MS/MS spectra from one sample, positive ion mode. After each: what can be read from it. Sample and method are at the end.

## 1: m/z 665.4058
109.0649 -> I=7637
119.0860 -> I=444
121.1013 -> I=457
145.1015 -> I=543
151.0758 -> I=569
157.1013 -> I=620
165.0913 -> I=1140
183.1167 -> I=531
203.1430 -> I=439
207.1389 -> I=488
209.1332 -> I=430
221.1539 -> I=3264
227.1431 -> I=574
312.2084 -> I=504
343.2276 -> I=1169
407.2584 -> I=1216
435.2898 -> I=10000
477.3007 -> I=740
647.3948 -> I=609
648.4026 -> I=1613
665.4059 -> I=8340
Ion formula probably C40H57O8+. It comes off at 0.5 min. CE 30.
Peaks: 665.4059 C40H57O8+ precursor; 648.4026 C40H56O7+•; 647.3948 C40H55O7+ loss of H2O; 477.3007 C31H41O4+; 435.2898 C29H39O3+; 407.2584 C27H35O3+; 343.2276 C22H31O3+; 227.1431 C16H19O+; 221.1539 C14H21O2+; 209.1332 C16H17+; 207.1389 C13H19O2+; 203.1430 C14H19O+; 183.1167 C14H15+; 165.0913 C10H13O2+; 157.1013 C12H13+; 151.0758 C9H11O2+; 145.1015 C11H13+; 121.1013 C9H13+; 119.0860 C9H11+; 109.0649 C7H9O+

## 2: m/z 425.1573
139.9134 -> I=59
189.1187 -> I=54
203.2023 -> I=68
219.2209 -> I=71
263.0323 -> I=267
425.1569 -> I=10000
The ion is C22H26NaO7+. It comes off at 0.4 min. CE 30.
Peaks: 425.1569 C22H26NaO7+ precursor; 263.0323 C14H8NaO4+

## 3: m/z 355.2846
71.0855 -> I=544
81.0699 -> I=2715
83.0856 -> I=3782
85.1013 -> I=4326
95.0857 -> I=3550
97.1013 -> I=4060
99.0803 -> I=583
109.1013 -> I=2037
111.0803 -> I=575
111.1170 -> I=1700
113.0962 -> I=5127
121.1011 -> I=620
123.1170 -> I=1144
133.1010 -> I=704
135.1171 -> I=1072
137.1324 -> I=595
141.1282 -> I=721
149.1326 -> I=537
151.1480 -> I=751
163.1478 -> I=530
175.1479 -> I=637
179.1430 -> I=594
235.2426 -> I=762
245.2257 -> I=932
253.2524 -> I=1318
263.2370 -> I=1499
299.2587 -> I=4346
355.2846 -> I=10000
The ion is C21H39O4+. It comes off at 1.3 min. CE 30.
Peaks: 355.2846 C21H39O4+ precursor; 299.2587 C18H35O3+ loss of C3H4O; 263.2370 C18H31O+ loss of C3H8O3; 253.2524 C17H33O+; 245.2257 C18H29+; 235.2426 C17H31+; 179.1430 C12H19O+; 175.1479 C13H19+; 163.1478 C12H19+; 151.1480 C11H19+; 149.1326 C11H17+; 141.1282 C9H17O+; 137.1324 C10H17+; 135.1171 C10H15+; 133.1010 C10H13+; 123.1170 C9H15+; 121.1011 C9H13+; 113.0962 C7H13O+; 111.1170 C8H15+; 111.0803 C7H11O+; 109.1013 C8H13+; 99.0803 C6H11O+; 97.1013 C7H13+; 95.0857 C7H11+; 85.1013 C6H13+; 83.0856 C6H11+; 81.0699 C6H9+; 71.0855 C5H11+

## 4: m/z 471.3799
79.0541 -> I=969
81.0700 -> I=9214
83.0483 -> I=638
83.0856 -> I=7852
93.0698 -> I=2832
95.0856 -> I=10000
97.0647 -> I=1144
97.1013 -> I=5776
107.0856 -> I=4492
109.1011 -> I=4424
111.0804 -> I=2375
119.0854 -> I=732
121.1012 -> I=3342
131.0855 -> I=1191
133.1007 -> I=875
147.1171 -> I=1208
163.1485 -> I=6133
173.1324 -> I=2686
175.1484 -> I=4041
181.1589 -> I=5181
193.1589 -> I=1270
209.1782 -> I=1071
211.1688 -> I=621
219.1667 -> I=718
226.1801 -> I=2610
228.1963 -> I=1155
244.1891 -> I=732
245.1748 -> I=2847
Level 4: C26H51N2O5+. It comes off at 1.4 min. CE 30.
Peaks: 245.1748 C13H25O4+; 228.1963 C13H26NO2+; 226.1801 C13H24NO2+; 211.1688 C13H23O2+; 193.1589 C13H21O+; 181.1589 C12H21O+; 175.1484 C13H19+; 173.1324 C13H17+; 163.1485 C12H19+; 147.1171 C11H15+; 133.1007 C10H13+; 131.0855 C10H11+; 121.1012 C9H13+; 119.0854 C9H11+; 111.0804 C7H11O+; 109.1011 C8H13+; 107.0856 C8H11+; 97.1013 C7H13+; 97.0647 C6H9O+; 95.0856 C7H11+; 93.0698 C7H9+; 83.0856 C6H11+; 83.0483 C5H7O+; 81.0700 C6H9+; 79.0541 C6H7+

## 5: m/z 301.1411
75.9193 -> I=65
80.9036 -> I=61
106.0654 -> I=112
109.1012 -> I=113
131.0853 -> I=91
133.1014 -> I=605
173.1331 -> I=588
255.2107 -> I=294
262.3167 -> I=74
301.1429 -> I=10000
The ion is C16H22NaO4+. Class: Benzene and substituted derivatives. Another ion of the same compound would help confirm this. It comes off at 1.4 min. CE 30.
Peaks: 301.1429 C16H22NaO4+ precursor; 173.1331 C13H17+; 133.1014 C10H13+; 131.0853 C10H11+; 109.1012 C8H13+

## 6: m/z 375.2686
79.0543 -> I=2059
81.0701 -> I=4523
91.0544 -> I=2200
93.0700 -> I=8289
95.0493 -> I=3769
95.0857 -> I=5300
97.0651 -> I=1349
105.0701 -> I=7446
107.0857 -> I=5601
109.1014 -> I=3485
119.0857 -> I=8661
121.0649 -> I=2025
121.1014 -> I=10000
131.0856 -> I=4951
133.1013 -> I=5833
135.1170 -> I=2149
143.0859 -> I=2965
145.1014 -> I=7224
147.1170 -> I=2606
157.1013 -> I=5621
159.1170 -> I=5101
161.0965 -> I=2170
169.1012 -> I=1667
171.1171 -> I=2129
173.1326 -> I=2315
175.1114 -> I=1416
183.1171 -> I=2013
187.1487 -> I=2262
Ion formula probably C27H35O+. It comes off at 1.7 min. CE 30.
Peaks: 187.1487 C14H19+; 183.1171 C14H15+; 175.1114 C12H15O+; 173.1326 C13H17+; 171.1171 C13H15+; 169.1012 C13H13+; 161.0965 C11H13O+; 159.1170 C12H15+; 157.1013 C12H13+; 147.1170 C11H15+; 145.1014 C11H13+; 143.0859 C11H11+; 135.1170 C10H15+; 133.1013 C10H13+; 131.0856 C10H11+; 121.1014 C9H13+; 121.0649 C8H9O+; 119.0857 C9H11+; 109.1014 C8H13+; 107.0857 C8H11+; 105.0701 C8H9+; 97.0651 C6H9O+; 95.0857 C7H11+; 95.0493 C6H7O+; 93.0700 C7H9+; 91.0544 C7H7+; 81.0701 C6H9+; 79.0543 C6H7+

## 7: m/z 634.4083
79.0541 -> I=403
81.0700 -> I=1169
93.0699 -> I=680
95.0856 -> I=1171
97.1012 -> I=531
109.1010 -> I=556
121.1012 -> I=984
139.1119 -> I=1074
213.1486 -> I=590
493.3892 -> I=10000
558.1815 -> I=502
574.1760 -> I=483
The ion is C32H61NO9P+. Class: Glycerophospholipids. It comes off at 1.6 min. CE 30.
Peaks: 493.3892 C30H53O5+; 213.1486 C12H21O3+; 139.1119 C9H15O+; 121.1012 C9H13+; 109.1010 C8H13+; 97.1012 C7H13+; 95.0856 C7H11+; 93.0699 C7H9+; 81.0700 C6H9+; 79.0541 C6H7+

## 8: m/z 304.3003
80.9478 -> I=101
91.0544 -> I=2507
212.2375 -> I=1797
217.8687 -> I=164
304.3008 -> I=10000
[M]+ of C21H38N: Benzododecinium, CCCCCCCCCCCC[N+](C)(C)Cc1ccccc1, or an isomer much like it. Class: Benzene and substituted derivatives. It comes off at 1.0 min. CE 30.
Ranked candidates for C21H38N [M]+: Benzododecinium, CCCCCCCCCCCC[N+](C)(C)Cc1ccccc1 (0.97); none of these (0.03)
Peaks: 304.3008 C21H38N+ precursor; 212.2375 C14H30N+ loss of C7H8; 91.0544 C7H7+

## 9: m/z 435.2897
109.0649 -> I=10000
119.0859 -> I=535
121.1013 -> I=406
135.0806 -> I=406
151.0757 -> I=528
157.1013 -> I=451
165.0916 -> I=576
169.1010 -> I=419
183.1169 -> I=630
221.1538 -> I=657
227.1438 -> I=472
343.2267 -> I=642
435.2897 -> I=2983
The ion is C29H39O3+. It comes off at 1.9 min. CE 30.
Peaks: 435.2897 C29H39O3+ precursor; 343.2267 C22H31O3+ loss of C7H8; 227.1438 C16H19O+; 221.1538 C14H21O2+; 183.1169 C14H15+; 169.1010 C13H13+; 165.0916 C10H13O2+; 157.1013 C12H13+; 151.0757 C9H11O2+; 135.0806 C9H11O+; 121.1013 C9H13+; 119.0859 C9H11+; 109.0649 C7H9O+

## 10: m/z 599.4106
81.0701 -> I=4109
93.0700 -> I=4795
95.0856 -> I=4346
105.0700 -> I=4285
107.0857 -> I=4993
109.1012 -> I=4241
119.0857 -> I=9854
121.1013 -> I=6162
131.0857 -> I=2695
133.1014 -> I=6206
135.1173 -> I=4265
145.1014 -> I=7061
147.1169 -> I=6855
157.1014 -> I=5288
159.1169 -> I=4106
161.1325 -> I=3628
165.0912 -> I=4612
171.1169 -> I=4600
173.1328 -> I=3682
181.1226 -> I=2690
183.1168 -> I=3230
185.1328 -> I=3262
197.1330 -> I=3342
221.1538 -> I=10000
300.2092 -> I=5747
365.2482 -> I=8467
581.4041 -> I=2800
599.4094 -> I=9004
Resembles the [M+H]+ spectrum of Antheraxanthin (CC(C=CC=C(C)C=CC1=C(C)CC(O)CC1(C)C)=CC=CC=C(C)C=CC=C(C)C=CC12OC1(C)CC(O)CC2(C)C, m/z 585.4302); the precursor differs by +O -H2. (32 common, 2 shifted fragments) So [M+H]+ of C40H54O4. Treat the relationship as a lead only. It comes off at 3.1 min. CE 30.
Peaks: 599.4094 C40H55O4+ precursor; 221.1538 C14H21O2+; 197.1330 C15H17+; 185.1328 C14H17+; 183.1168 C14H15+; 173.1328 C13H17+; 171.1169 C13H15+; 165.0912 C10H13O2+; 161.1325 C12H17+; 159.1169 C12H15+; 157.1014 C12H13+; 147.1169 C11H15+; 145.1014 C11H13+; 135.1173 C10H15+; 133.1014 C10H13+; 131.0857 C10H11+; 121.1013 C9H13+; 119.0857 C9H11+; 109.1012 C8H13+; 107.0857 C8H11+; 105.0700 C8H9+; 95.0856 C7H11+; 93.0700 C7H9+

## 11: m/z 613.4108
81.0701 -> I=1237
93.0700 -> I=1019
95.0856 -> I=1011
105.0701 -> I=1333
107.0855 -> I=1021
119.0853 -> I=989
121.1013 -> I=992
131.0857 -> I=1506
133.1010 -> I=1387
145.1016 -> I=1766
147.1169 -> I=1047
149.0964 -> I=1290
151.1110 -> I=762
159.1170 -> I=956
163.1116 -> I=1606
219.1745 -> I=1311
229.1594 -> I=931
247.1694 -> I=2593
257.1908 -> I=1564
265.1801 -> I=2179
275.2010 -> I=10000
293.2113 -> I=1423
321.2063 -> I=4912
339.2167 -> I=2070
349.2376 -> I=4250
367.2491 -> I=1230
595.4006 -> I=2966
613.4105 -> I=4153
The ion is C37H57O7+. It comes off at 1.2 min. CE 30.
Peaks: 613.4105 C37H57O7+ precursor; 595.4006 C37H55O6+ loss of H2O; 367.2491 C21H35O5+; 349.2376 C21H33O4+; 339.2167 C19H31O5+; 321.2063 C19H29O4+; 293.2113 C18H29O3+; 275.2010 C18H27O2+; 265.1801 C16H25O3+; 257.1908 C18H25O+; 247.1694 C16H23O2+; 229.1594 C16H21O+; 219.1745 C15H23O+; 163.1116 C11H15O+; 159.1170 C12H15+; 151.1110 C10H15O+; 149.0964 C10H13O+; 147.1169 C11H15+; 145.1016 C11H13+; 133.1010 C10H13+; 131.0857 C10H11+; 121.1013 C9H13+; 119.0853 C9H11+; 107.0855 C8H11+; 105.0701 C8H9+; 95.0856 C7H11+; 93.0700 C7H9+; 81.0701 C6H9+

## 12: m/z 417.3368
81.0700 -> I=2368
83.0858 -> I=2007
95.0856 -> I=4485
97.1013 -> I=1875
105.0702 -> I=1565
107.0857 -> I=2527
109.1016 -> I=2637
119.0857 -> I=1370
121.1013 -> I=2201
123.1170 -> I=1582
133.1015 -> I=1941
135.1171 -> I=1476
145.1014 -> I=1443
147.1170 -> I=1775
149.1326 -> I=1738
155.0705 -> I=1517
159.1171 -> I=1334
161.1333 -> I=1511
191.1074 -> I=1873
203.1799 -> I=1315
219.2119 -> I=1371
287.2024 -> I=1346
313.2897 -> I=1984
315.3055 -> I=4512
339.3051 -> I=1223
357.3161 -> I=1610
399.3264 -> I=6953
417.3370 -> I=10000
The ion is C27H45O3+. It comes off at 2.7 min. CE 30.
Peaks: 417.3370 C27H45O3+ precursor; 399.3264 C27H43O2+ loss of H2O; 357.3161 C25H41O+ loss of C2H4O2; 339.3051 C25H39+ loss of C2H6O3; 315.3055 C23H39+; 313.2897 C23H37+; 219.2119 C16H27+; 203.1799 C15H23+; 191.1074 C12H15O2+; 161.1333 C12H17+; 159.1171 C12H15+; 155.0705 C8H11O3+; 149.1326 C11H17+; 147.1170 C11H15+; 145.1014 C11H13+; 135.1171 C10H15+; 133.1015 C10H13+; 123.1170 C9H15+; 121.1013 C9H13+; 119.0857 C9H11+; 109.1016 C8H13+; 107.0857 C8H11+; 105.0702 C8H9+; 97.1013 C7H13+; 95.0856 C7H11+; 83.0858 C6H11+; 81.0700 C6H9+

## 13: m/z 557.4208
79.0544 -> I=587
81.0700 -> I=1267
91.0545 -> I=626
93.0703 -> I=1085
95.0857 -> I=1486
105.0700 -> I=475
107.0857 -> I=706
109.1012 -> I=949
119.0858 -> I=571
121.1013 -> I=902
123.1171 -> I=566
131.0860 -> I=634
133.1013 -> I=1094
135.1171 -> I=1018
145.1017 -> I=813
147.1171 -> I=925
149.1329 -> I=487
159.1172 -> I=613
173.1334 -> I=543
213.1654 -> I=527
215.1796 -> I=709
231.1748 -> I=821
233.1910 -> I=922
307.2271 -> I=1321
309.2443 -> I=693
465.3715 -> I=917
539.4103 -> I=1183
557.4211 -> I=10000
The ion is C35H57O5+. It comes off at 3.5 min. CE 30.
Peaks: 557.4211 C35H57O5+ precursor; 539.4103 C35H55O4+ loss of H2O; 307.2271 C19H31O3+; 233.1910 C16H25O+; 231.1748 C16H23O+; 215.1796 C16H23+; 173.1334 C13H17+; 159.1172 C12H15+; 149.1329 C11H17+; 147.1171 C11H15+; 145.1017 C11H13+; 135.1171 C10H15+; 133.1013 C10H13+; 131.0860 C10H11+; 123.1171 C9H15+; 121.1013 C9H13+; 119.0858 C9H11+; 109.1012 C8H13+; 107.0857 C8H11+; 105.0700 C8H9+; 95.0857 C7H11+; 93.0703 C7H9+; 91.0545 C7H7+; 81.0700 C6H9+; 79.0544 C6H7+

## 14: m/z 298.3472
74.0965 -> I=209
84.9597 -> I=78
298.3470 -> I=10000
The ion is C20H44N+. Class: Organonitrogen compounds. It comes off at 1.7 min. CE 30.
Peaks: 298.3470 C20H44N+ precursor; 74.0965 C4H12N+

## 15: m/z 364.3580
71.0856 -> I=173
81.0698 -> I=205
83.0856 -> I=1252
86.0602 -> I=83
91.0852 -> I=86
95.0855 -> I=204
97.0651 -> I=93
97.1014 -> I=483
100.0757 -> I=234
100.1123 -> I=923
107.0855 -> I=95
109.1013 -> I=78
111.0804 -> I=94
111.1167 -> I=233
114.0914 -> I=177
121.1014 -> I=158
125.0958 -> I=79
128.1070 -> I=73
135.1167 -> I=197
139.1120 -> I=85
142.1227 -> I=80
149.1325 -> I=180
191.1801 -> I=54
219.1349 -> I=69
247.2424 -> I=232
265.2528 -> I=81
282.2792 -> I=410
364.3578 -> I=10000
C24H46NO+; most likely C24H45NO as [M+H]+. No structure assigned. It comes off at 3.6 min. CE 30.
Peaks: 364.3578 C24H46NO+ precursor; 282.2792 C18H36NO+ loss of C6H10; 265.2528 C18H33O+ loss of C6H13N; 247.2424 C18H31+; 191.1801 C14H23+; 149.1325 C11H17+; 142.1227 C8H16NO+; 139.1120 C9H15O+; 135.1167 C10H15+; 128.1070 C7H14NO+; 125.0958 C8H13O+; 121.1014 C9H13+; 114.0914 C6H12NO+; 111.1167 C8H15+; 111.0804 C7H11O+; 109.1013 C8H13+; 107.0855 C8H11+; 100.1123 C6H14N+; 100.0757 C5H10NO+; 97.1014 C7H13+; 97.0651 C6H9O+; 95.0855 C7H11+; 86.0602 C4H8NO+; 83.0856 C6H11+; 81.0698 C6H9+; 71.0856 C5H11+

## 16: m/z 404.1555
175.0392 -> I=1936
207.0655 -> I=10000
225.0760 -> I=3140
C17H26NO10+; most likely C17H22O10 as [M+NH4]+. No structure assigned. Class: Organooxygen compounds. It comes off at 0.4 min. CE 30.
Ranked candidates for C17H22O10 [M+NH4]+: Sinapic acid O-glucoside, COc1cc(C=CC(=O)O)cc(OC)c1OC1OC(CO)C(O)C(O)C1O (0.44); Sinapoylhexoside, COc1cc(C=CC(=O)OC2OC(CO)C(O)C(O)C2O)cc(OC)c1O (0.40); none of these (0.16)
Peaks: 225.0760 C11H13O5+; 207.0655 C11H11O4+; 175.0392 C10H7O3+

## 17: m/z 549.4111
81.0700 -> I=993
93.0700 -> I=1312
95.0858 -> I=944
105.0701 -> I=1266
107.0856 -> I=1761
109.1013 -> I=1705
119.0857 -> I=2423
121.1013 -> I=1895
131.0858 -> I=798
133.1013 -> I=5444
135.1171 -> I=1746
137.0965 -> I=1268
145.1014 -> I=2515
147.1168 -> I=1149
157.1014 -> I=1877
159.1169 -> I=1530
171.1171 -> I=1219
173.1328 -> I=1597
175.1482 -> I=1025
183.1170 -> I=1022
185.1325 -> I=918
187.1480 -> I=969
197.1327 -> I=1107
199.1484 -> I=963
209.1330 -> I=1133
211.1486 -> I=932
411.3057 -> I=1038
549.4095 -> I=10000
Ion formula probably C40H53O+. It comes off at 3.5 min. CE 30.
Peaks: 549.4095 C40H53O+ precursor; 411.3057 C31H39+; 211.1486 C16H19+; 209.1330 C16H17+; 199.1484 C15H19+; 197.1327 C15H17+; 187.1480 C14H19+; 185.1325 C14H17+; 183.1170 C14H15+; 175.1482 C13H19+; 173.1328 C13H17+; 171.1171 C13H15+; 159.1169 C12H15+; 157.1014 C12H13+; 147.1168 C11H15+; 145.1014 C11H13+; 137.0965 C9H13O+; 135.1171 C10H15+; 133.1013 C10H13+; 131.0858 C10H11+; 121.1013 C9H13+; 119.0857 C9H11+; 109.1013 C8H13+; 107.0856 C8H11+; 105.0701 C8H9+; 95.0858 C7H11+; 93.0700 C7H9+; 81.0700 C6H9+

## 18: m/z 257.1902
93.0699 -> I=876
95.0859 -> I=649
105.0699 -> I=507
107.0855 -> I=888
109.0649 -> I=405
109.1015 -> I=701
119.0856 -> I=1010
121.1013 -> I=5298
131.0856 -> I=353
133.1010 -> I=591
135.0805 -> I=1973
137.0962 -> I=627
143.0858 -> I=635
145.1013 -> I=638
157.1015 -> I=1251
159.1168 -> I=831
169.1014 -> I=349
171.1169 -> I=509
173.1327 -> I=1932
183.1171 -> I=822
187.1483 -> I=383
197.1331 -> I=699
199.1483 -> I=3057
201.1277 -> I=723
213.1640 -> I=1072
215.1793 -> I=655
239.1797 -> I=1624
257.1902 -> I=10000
The ion is C18H25O+. Class: Prenol lipids. It comes off at 0.7 min. CE 30.
Peaks: 257.1902 C18H25O+ precursor; 239.1797 C18H23+ loss of H2O; 215.1793 C16H23+ loss of C2H2O; 213.1640 C16H21+ loss of C2H4O; 201.1277 C14H17O+ loss of C4H8; 199.1483 C15H19+ loss of C3H6O; 197.1331 C15H17+ loss of C3H8O; 187.1483 C14H19+ loss of C4H6O; 183.1171 C14H15+ loss of C4H10O; 173.1327 C13H17+ loss of C5H8O; 171.1169 C13H15+ loss of C5H10O; 169.1014 C13H13+ loss of C5H12O; 159.1168 C12H15+ loss of C6H10O; 157.1015 C12H13+; 145.1013 C11H13+; 143.0858 C11H11+; 137.0962 C9H13O+; 135.0805 C9H11O+; 133.1010 C10H13+; 131.0856 C10H11+; 121.1013 C9H13+; 119.0856 C9H11+; 109.1015 C8H13+; 109.0649 C7H9O+; 107.0855 C8H11+; 105.0699 C8H9+; 95.0859 C7H11+; 93.0699 C7H9+

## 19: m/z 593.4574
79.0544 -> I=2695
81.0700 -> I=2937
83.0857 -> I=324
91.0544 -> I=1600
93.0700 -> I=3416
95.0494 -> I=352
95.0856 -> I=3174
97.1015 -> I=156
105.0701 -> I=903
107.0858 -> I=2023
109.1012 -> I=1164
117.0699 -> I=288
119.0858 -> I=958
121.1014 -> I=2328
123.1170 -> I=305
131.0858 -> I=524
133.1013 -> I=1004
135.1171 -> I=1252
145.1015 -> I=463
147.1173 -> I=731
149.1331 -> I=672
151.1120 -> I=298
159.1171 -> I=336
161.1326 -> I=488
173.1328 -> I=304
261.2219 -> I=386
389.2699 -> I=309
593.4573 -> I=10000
The ion is C39H61O4+. It comes off at 3.5 min. CE 30.
Peaks: 593.4573 C39H61O4+ precursor; 389.2699 C24H37O4+; 261.2219 C18H29O+; 173.1328 C13H17+; 161.1326 C12H17+; 159.1171 C12H15+; 151.1120 C10H15O+; 149.1331 C11H17+; 147.1173 C11H15+; 145.1015 C11H13+; 135.1171 C10H15+; 133.1013 C10H13+; 131.0858 C10H11+; 123.1170 C9H15+; 121.1014 C9H13+; 119.0858 C9H11+; 117.0699 C9H9+; 109.1012 C8H13+; 107.0858 C8H11+; 105.0701 C8H9+; 97.1015 C7H13+; 95.0856 C7H11+; 95.0494 C6H7O+; 93.0700 C7H9+; 91.0544 C7H7+; 83.0857 C6H11+; 81.0700 C6H9+; 79.0544 C6H7+

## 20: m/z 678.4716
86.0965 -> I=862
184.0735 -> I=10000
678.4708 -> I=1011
The ion is C35H69NO9P+. Class: Glycerophospholipids. It comes off at 2.8 min. CE 30.
Peaks: 678.4708 C35H69NO9P+ precursor; 184.0735 C5H15NO4P+; 86.0965 C5H12N+

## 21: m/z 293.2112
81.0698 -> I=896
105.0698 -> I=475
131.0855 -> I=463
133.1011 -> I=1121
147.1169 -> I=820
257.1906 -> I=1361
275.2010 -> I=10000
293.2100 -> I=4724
C18H29O3+; most likely C18H28O3 as [M+H]+. No structure assigned. It comes off at 0.8 min. CE 30.
Ranked candidates for C18H28O3 [M+H]+: 10-OPDA, CCC=CCC1C=CC(=O)C1CCCCCCCC(=O)O (0.11); 8-[3-oxo-2-[(E)-pent-2-enyl]cyclopenten-1-yl]octanoic acid, CCC=CCC1=C(CCCCCCCC(=O)O)CCC1=O (0.11); none of these (0.78)
Peaks: 293.2100 C18H29O3+ precursor; 275.2010 C18H27O2+ loss of H2O; 257.1906 C18H25O+ loss of 2 H2O; 147.1169 C11H15+; 133.1011 C10H13+; 131.0855 C10H11+; 105.0698 C8H9+; 81.0698 C6H9+

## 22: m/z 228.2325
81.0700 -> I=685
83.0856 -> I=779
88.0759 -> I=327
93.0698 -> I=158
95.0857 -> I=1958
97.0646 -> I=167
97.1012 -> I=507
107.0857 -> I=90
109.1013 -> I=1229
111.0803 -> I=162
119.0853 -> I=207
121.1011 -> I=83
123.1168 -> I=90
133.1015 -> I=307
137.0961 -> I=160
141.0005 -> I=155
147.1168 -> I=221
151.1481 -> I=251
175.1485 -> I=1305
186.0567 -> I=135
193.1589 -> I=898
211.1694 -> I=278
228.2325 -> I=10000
C14H30NO+; most likely C14H29NO as [M+H]+. No structure assigned. It comes off at 0.6 min. CE 30.
Ranked candidates for C14H29NO [M+H]+: 2-aminotetradec-3-en-1-ol, CCCCCCCCCCC=CC(N)CO (0.27); none of these (0.73)
Peaks: 228.2325 C14H30NO+ precursor; 151.1481 C11H19+ loss of C3H11NO; 123.1168 C9H15+; 121.1011 C9H13+; 111.0803 C7H11O+; 109.1013 C8H13+; 107.0857 C8H11+; 97.1012 C7H13+; 97.0646 C6H9O+; 95.0857 C7H11+; 93.0698 C7H9+; 88.0759 C4H10NO+; 83.0856 C6H11+; 81.0700 C6H9+

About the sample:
Source: Arabidopsis thaliana
MS platform: Thermo Q Exactive HF hybrid Orbitrap
This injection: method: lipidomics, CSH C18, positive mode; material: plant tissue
Dataset: Arabidopsis Nit1 knockout metabolomics
